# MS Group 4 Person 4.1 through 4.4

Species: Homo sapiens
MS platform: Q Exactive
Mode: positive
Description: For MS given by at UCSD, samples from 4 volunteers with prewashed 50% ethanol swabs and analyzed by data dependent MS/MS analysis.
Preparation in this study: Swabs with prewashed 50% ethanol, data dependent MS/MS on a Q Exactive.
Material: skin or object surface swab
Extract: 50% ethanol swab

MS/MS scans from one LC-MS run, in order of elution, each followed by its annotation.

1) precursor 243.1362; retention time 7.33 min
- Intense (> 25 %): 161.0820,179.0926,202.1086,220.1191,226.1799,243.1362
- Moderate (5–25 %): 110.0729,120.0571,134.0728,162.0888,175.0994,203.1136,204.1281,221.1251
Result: Composition C12H15N6+; not identified further. This ion alone may not settle the call.
Peaks: m/z 243.1362 precursor | m/z 202.1086 C10H12N5+ (loss of C2H3N) | m/z 161.0820 C8H9N4+ (loss of C4H6N2)

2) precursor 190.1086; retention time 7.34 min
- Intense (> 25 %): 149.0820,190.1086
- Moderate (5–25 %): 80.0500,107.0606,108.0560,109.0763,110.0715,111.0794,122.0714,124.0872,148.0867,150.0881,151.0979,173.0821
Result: Composition C9H12N5+; not identified further.
Peaks: m/z 190.1086 precursor | m/z 173.0821 C9H9N4+ (loss of NH3) | m/z 151.0979 C7H11N4+ (loss of C2HN) | m/z 149.0820 C7H9N4+ (loss of C2H3N) | m/z 148.0867 C8H10N3+ (loss of CH2N2) | m/z 124.0872 C6H10N3+ (loss of C3H2N2) | m/z 122.0714 C6H8N3+ (loss of C3H4N2) | m/z 110.0715 C5H8N3+ (loss of C4H4N2) | m/z 109.0763 C6H9N2+ (loss of C3H3N3) | m/z 108.0560 C5H6N3+ (loss of C4H6N2) | m/z 107.0606 C6H7N2+ (loss of C3H5N3) | m/z 80.0500 C5H6N+

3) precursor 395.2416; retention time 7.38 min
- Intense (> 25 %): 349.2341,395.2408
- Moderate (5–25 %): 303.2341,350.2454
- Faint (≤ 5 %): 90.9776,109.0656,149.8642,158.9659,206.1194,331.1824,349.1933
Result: Not annotated.

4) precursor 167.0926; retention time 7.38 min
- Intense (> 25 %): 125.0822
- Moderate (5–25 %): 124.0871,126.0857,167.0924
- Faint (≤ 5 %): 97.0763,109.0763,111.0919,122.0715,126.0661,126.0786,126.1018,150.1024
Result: Likely formula C7H10N4O ([M+H]+, ion C7H11N4O+). Class: Organonitrogen compounds.
Candidates for C7H10N4O [M+H]+, with the chance of each: CC(=O)Nc1nc(C)nc(C)n1 (in silico), p=6% | CC(=O)Nc1nnc(C)c(C)n1 (in silico), p=5% | N-[6-(methylamino)pyrimidin-4-yl]acetamide, CNc1cc(NC(C)=O)ncn1, p=4% | other, p=85%
Peaks: m/z 167.0924 precursor | m/z 125.0822 C5H9N4+ (loss of C2H2O) | m/z 124.0871 C6H10N3+ (loss of HNCO)

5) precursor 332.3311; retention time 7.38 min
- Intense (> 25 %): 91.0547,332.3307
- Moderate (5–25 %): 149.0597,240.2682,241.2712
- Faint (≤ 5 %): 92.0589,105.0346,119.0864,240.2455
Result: Composition C23H42N+; not identified further. Class: Benzene and substituted derivatives.
Peaks: m/z 332.3307 precursor | m/z 240.2682 C16H34N+ (loss of C7H8) | m/z 91.0547 C7H7+

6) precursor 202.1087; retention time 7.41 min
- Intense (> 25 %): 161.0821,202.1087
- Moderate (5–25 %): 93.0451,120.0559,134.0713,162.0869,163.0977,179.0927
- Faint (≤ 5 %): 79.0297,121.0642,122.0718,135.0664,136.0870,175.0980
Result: Composition C10H12N5+; not identified further.
Peaks: m/z 202.1087 precursor | m/z 163.0977 C8H11N4+ (loss of C2HN) | m/z 161.0821 C8H9N4+ (loss of C2H3N) | m/z 136.0870 C7H10N3+ (loss of C3H2N2) | m/z 135.0664 C6H7N4+ (loss of C4H5N) | m/z 134.0713 C7H8N3+ (loss of C3H4N2) | m/z 120.0559 C6H6N3+ (loss of C4H6N2) | m/z 93.0451 C5H5N2+ | m/z 79.0297 C4H3N2+

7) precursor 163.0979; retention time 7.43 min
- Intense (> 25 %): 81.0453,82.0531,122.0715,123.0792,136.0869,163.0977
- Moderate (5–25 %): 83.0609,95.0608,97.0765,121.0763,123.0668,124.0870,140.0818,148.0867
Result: Composition C8H11N4+; not identified further.
Peaks: m/z 163.0977 precursor | m/z 136.0869 C7H10N3+ (loss of HCN) | m/z 124.0870 C6H10N3+ (loss of C2HN) | m/z 123.0792 C6H9N3+• | m/z 123.0668 C5H7N4+ (loss of C3H4) | m/z 122.0715 C6H8N3+ (loss of C2H3N) | m/z 121.0763 C7H9N2+ (loss of CH2N2) | m/z 97.0765 C5H9N2+ (loss of C3H2N2) | m/z 95.0608 C5H7N2+ (loss of C3H4N2) | m/z 83.0609 C4H7N2+ (loss of C4H4N2) | m/z 81.0453 C4H5N2+ (loss of C4H6N2)

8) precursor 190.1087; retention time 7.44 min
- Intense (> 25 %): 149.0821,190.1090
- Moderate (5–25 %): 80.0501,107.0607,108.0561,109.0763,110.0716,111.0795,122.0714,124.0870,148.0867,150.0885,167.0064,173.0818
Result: Composition C9H12N5+; not identified further.
Peaks: m/z 190.1090 precursor | m/z 173.0818 C9H9N4+ (loss of NH3) | m/z 149.0821 C7H9N4+ (loss of C2H3N) | m/z 148.0867 C8H10N3+ (loss of CH2N2) | m/z 124.0870 C6H10N3+ (loss of C3H2N2) | m/z 122.0714 C6H8N3+ (loss of C3H4N2) | m/z 110.0716 C5H8N3+ (loss of C4H4N2) | m/z 109.0763 C6H9N2+ (loss of C3H3N3) | m/z 108.0561 C5H6N3+ (loss of C4H6N2) | m/z 107.0607 C6H7N2+ (loss of C3H5N3) | m/z 80.0501 C5H6N+

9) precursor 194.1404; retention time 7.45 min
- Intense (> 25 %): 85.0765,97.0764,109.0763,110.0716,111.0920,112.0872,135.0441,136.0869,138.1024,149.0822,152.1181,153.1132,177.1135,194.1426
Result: Composition C9H16N5+; not identified further.
Peaks: m/z 153.1132 C7H13N4+ (loss of C2H3N) | m/z 152.1181 C8H14N3+ (loss of CH2N2) | m/z 149.0822 C7H9N4+ (loss of C2H7N) | m/z 138.1024 C7H12N3+ (loss of C2H4N2) | m/z 136.0869 C7H10N3+ (loss of C2H6N2) | m/z 112.0872 C5H10N3+ (loss of C4H6N2) | m/z 111.0920 C6H11N2+ (loss of C3H5N3) | m/z 110.0716 C5H8N3+ (loss of C4H8N2) | m/z 109.0763 C6H9N2+ (loss of C3H7N3) | m/z 97.0764 C5H9N2+ (loss of C4H7N3) | m/z 85.0765 C4H9N2+

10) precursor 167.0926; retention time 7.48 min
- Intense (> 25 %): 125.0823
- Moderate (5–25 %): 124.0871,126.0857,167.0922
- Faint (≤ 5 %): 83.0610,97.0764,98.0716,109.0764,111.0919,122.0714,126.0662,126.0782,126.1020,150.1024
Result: Composition C7H11N4O+; not identified further. Class: Organonitrogen compounds.
Peaks: m/z 167.0922 precursor | m/z 125.0823 C5H9N4+ (loss of C2H2O) | m/z 124.0871 C6H10N3+ (loss of HNCO)

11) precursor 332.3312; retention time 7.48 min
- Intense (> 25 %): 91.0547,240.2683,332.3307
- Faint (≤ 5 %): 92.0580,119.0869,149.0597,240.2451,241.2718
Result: Composition C23H42N+; not identified further. Class: Benzene and substituted derivatives.
Peaks: m/z 332.3307 precursor | m/z 240.2683 C16H34N+ (loss of C7H8) | m/z 91.0547 C7H7+

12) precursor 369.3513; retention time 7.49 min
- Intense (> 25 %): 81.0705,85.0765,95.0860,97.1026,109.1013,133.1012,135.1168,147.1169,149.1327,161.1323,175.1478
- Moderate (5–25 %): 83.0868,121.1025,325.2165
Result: Unassigned.

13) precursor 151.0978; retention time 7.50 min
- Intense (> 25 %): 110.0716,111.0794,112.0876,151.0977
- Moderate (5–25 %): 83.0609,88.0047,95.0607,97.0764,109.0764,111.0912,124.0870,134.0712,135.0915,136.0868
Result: Composition C7H11N4+; not identified further.
Peaks: m/z 151.0977 precursor | m/z 134.0712 C7H8N3+ (loss of NH3) | m/z 124.0870 C6H10N3+ (loss of HCN) | m/z 112.0876 C5H10N3+ (loss of C2HN) | m/z 111.0912 C6H11N2+ (loss of CN2) | m/z 110.0716 C5H8N3+ (loss of C2H3N) | m/z 109.0764 C6H9N2+ (loss of CH2N2) | m/z 97.0764 C5H9N2+ (loss of C2H2N2) | m/z 95.0607 C5H7N2+ (loss of C2H4N2) | m/z 83.0609 C4H7N2+ (loss of C3H4N2)

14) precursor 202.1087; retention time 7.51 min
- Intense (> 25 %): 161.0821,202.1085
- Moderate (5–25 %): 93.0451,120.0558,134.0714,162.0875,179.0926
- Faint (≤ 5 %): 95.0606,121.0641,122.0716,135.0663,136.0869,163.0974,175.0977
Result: Composition C10H12N5+; not identified further.
Peaks: m/z 202.1085 precursor | m/z 175.0977 C9H11N4+ (loss of HCN) | m/z 163.0974 C8H11N4+ (loss of C2HN) | m/z 161.0821 C8H9N4+ (loss of C2H3N) | m/z 136.0869 C7H10N3+ (loss of C3H2N2) | m/z 135.0663 C6H7N4+ (loss of C4H5N) | m/z 134.0714 C7H8N3+ (loss of C3H4N2) | m/z 120.0558 C6H6N3+ (loss of C4H6N2) | m/z 93.0451 C5H5N2+

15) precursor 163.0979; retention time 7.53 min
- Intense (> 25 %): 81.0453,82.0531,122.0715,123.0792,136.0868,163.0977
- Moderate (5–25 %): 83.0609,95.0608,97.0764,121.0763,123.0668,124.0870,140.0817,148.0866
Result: Composition C8H11N4+; not identified further.
Peaks: m/z 163.0977 precursor | m/z 136.0868 C7H10N3+ (loss of HCN) | m/z 124.0870 C6H10N3+ (loss of C2HN) | m/z 123.0792 C6H9N3+• | m/z 123.0668 C5H7N4+ (loss of C3H4) | m/z 122.0715 C6H8N3+ (loss of C2H3N) | m/z 121.0763 C7H9N2+ (loss of CH2N2) | m/z 97.0764 C5H9N2+ (loss of C3H2N2) | m/z 95.0608 C5H7N2+ (loss of C3H4N2) | m/z 83.0609 C4H7N2+ (loss of C4H4N2) | m/z 81.0453 C4H5N2+ (loss of C4H6N2)

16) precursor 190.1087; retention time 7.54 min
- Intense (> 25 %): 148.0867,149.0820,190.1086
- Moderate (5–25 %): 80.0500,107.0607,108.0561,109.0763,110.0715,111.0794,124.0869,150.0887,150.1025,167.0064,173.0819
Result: Composition C9H12N5+; not identified further.
Peaks: m/z 190.1086 precursor | m/z 173.0819 C9H9N4+ (loss of NH3) | m/z 150.1025 C8H12N3+ (loss of CN2) | m/z 149.0820 C7H9N4+ (loss of C2H3N) | m/z 148.0867 C8H10N3+ (loss of CH2N2) | m/z 124.0869 C6H10N3+ (loss of C3H2N2) | m/z 110.0715 C5H8N3+ (loss of C4H4N2) | m/z 109.0763 C6H9N2+ (loss of C3H3N3) | m/z 108.0561 C5H6N3+ (loss of C4H6N2) | m/z 107.0607 C6H7N2+ (loss of C3H5N3) | m/z 80.0500 C5H6N+

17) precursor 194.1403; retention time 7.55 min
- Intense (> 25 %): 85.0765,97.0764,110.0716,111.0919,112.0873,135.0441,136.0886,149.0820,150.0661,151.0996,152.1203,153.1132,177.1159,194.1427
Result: Composition C9H16N5+; not identified further.
Peaks: m/z 153.1132 C7H13N4+ (loss of C2H3N) | m/z 149.0820 C7H9N4+ (loss of C2H7N) | m/z 112.0873 C5H10N3+ (loss of C4H6N2) | m/z 111.0919 C6H11N2+ (loss of C3H5N3) | m/z 110.0716 C5H8N3+ (loss of C4H8N2) | m/z 97.0764 C5H9N2+ (loss of C4H7N3) | m/z 85.0765 C4H9N2+

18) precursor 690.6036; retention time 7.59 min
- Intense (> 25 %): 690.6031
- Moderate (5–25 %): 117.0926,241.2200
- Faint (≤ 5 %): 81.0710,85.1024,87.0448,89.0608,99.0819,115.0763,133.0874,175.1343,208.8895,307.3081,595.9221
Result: Unknown.

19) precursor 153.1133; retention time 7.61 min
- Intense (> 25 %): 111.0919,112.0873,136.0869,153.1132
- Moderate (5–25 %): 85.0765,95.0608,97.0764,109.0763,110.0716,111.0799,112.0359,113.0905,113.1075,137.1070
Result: Composition C7H13N4+; not identified further.
Peaks: m/z 153.1132 precursor | m/z 136.0869 C7H10N3+ (loss of NH3) | m/z 113.1075 C6H13N2+ (loss of CN2) | m/z 112.0873 C5H10N3+ (loss of C2H3N) | m/z 111.0919 C6H11N2+ (loss of CH2N2) | m/z 110.0716 C5H8N3+ (loss of C2H5N) | m/z 109.0763 C6H9N2+ (loss of CH4N2) | m/z 97.0764 C5H9N2+ (loss of C2H4N2) | m/z 95.0608 C5H7N2+ (loss of C2H6N2) | m/z 85.0765 C4H9N2+ (loss of C3H4N2)

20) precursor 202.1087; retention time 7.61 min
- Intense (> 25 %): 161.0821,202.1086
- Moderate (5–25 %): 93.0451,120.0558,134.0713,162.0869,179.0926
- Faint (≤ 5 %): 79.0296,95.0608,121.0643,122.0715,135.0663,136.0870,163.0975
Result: Composition C10H12N5+; not identified further.
Peaks: m/z 202.1086 precursor | m/z 163.0975 C8H11N4+ (loss of C2HN) | m/z 161.0821 C8H9N4+ (loss of C2H3N) | m/z 135.0663 C6H7N4+ (loss of C4H5N) | m/z 134.0713 C7H8N3+ (loss of C3H4N2) | m/z 120.0558 C6H6N3+ (loss of C4H6N2) | m/z 93.0451 C5H5N2+ | m/z 79.0296 C4H3N2+

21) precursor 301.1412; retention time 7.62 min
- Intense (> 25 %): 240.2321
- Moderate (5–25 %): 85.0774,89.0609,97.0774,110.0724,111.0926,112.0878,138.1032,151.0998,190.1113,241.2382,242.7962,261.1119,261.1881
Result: Unassigned.

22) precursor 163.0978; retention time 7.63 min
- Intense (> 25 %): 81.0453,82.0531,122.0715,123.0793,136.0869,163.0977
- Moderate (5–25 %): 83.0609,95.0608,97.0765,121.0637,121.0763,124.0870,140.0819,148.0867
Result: Composition C8H11N4+; not identified further.
Peaks: m/z 163.0977 precursor | m/z 136.0869 C7H10N3+ (loss of HCN) | m/z 124.0870 C6H10N3+ (loss of C2HN) | m/z 123.0793 C6H9N3+• | m/z 122.0715 C6H8N3+ (loss of C2H3N) | m/z 121.0763 C7H9N2+ (loss of CH2N2) | m/z 97.0765 C5H9N2+ (loss of C3H2N2) | m/z 95.0608 C5H7N2+ (loss of C3H4N2) | m/z 83.0609 C4H7N2+ (loss of C4H4N2) | m/z 81.0453 C4H5N2+ (loss of C4H6N2)

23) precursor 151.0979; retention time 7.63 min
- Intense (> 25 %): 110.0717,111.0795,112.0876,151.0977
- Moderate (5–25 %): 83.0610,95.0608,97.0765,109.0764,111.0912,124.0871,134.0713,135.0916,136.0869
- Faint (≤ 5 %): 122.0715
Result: Composition C7H11N4+; not identified further.
Peaks: m/z 151.0977 precursor | m/z 134.0713 C7H8N3+ (loss of NH3) | m/z 124.0871 C6H10N3+ (loss of HCN) | m/z 122.0715 C6H8N3+ (loss of CH3N) | m/z 112.0876 C5H10N3+ (loss of C2HN) | m/z 111.0912 C6H11N2+ (loss of CN2) | m/z 110.0717 C5H8N3+ (loss of C2H3N) | m/z 109.0764 C6H9N2+ (loss of CH2N2) | m/z 97.0765 C5H9N2+ (loss of C2H2N2) | m/z 95.0608 C5H7N2+ (loss of C2H4N2) | m/z 83.0610 C4H7N2+ (loss of C3H4N2)

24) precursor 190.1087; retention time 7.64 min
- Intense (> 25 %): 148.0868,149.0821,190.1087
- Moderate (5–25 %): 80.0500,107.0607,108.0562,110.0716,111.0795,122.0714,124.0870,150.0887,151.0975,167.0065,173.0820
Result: Composition C9H12N5+; not identified further.
Peaks: m/z 190.1087 precursor | m/z 173.0820 C9H9N4+ (loss of NH3) | m/z 151.0975 C7H11N4+ (loss of C2HN) | m/z 149.0821 C7H9N4+ (loss of C2H3N) | m/z 148.0868 C8H10N3+ (loss of CH2N2) | m/z 124.0870 C6H10N3+ (loss of C3H2N2) | m/z 122.0714 C6H8N3+ (loss of C3H4N2) | m/z 110.0716 C5H8N3+ (loss of C4H4N2) | m/z 108.0562 C5H6N3+ (loss of C4H6N2) | m/z 107.0607 C6H7N2+ (loss of C3H5N3) | m/z 80.0500 C5H6N+

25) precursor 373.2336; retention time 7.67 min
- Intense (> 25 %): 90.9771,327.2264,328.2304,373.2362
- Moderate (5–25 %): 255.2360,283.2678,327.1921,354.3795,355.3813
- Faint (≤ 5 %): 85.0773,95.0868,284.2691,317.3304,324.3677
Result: Unassigned.

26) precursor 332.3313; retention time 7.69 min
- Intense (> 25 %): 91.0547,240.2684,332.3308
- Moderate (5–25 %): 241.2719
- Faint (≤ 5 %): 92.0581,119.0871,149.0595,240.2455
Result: Composition C23H42N+; not identified further. Class: Benzene and substituted derivatives.
Peaks: m/z 332.3308 precursor | m/z 240.2684 C16H34N+ (loss of C7H8) | m/z 91.0547 C7H7+

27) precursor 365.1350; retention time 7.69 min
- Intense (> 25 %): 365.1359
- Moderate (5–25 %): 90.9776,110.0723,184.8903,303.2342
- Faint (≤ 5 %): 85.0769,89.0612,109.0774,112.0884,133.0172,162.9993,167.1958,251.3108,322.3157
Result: No annotation.

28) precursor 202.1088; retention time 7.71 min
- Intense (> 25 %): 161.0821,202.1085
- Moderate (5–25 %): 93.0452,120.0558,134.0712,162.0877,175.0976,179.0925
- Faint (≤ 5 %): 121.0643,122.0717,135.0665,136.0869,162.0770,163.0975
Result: Composition C10H12N5+; not identified further.
Peaks: m/z 202.1085 precursor | m/z 175.0976 C9H11N4+ (loss of HCN) | m/z 163.0975 C8H11N4+ (loss of C2HN) | m/z 162.0770 C7H8N5+ (loss of C3H4) | m/z 161.0821 C8H9N4+ (loss of C2H3N) | m/z 136.0869 C7H10N3+ (loss of C3H2N2) | m/z 135.0665 C6H7N4+ (loss of C4H5N) | m/z 134.0712 C7H8N3+ (loss of C3H4N2) | m/z 122.0717 C6H8N3+ (loss of C4H4N2) | m/z 120.0558 C6H6N3+ (loss of C4H6N2) | m/z 93.0452 C5H5N2+

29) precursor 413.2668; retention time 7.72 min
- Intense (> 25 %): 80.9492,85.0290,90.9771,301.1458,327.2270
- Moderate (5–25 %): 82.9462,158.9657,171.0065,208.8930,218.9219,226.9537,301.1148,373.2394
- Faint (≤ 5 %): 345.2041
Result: No confident match or formula.

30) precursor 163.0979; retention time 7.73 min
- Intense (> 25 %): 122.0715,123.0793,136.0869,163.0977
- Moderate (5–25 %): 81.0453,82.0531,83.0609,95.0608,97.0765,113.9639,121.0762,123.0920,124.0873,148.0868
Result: Composition C8H11N4+; not identified further.
Peaks: m/z 163.0977 precursor | m/z 136.0869 C7H10N3+ (loss of HCN) | m/z 124.0873 C6H10N3+ (loss of C2HN) | m/z 123.0920 C7H11N2+ (loss of CN2) | m/z 123.0793 C6H9N3+• | m/z 122.0715 C6H8N3+ (loss of C2H3N) | m/z 121.0762 C7H9N2+ (loss of CH2N2) | m/z 97.0765 C5H9N2+ (loss of C3H2N2) | m/z 95.0608 C5H7N2+ (loss of C3H4N2) | m/z 83.0609 C4H7N2+ (loss of C4H4N2) | m/z 81.0453 C4H5N2+ (loss of C4H6N2)

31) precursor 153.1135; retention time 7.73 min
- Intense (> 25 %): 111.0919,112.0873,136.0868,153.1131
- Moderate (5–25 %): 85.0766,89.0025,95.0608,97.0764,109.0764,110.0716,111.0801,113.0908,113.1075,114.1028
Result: Composition C7H13N4+; not identified further.
Peaks: m/z 153.1131 precursor | m/z 136.0868 C7H10N3+ (loss of NH3) | m/z 114.1028 C5H12N3+ (loss of C2HN) | m/z 113.1075 C6H13N2+ (loss of CN2) | m/z 112.0873 C5H10N3+ (loss of C2H3N) | m/z 111.0919 C6H11N2+ (loss of CH2N2) | m/z 110.0716 C5H8N3+ (loss of C2H5N) | m/z 109.0764 C6H9N2+ (loss of CH4N2) | m/z 97.0764 C5H9N2+ (loss of C2H4N2) | m/z 95.0608 C5H7N2+ (loss of C2H6N2) | m/z 85.0766 C4H9N2+ (loss of C3H4N2)

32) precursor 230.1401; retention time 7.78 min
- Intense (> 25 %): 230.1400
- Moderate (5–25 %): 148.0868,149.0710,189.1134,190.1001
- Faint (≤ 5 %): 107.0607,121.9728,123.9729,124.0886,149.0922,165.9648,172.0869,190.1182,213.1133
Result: Composition C12H16N5+; not identified further.
Peaks: m/z 230.1400 precursor | m/z 213.1133 C12H13N4+ (loss of NH3) | m/z 189.1134 C10H13N4+ (loss of C2H3N) | m/z 172.0869 C10H10N3+ (loss of C2H6N2) | m/z 148.0868 C8H10N3+ (loss of C4H6N2) | m/z 107.0607 C6H7N2+

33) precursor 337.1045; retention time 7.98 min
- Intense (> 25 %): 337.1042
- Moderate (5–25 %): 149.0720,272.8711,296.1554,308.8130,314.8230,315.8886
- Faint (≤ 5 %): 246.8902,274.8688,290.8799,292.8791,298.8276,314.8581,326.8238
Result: Not annotated.
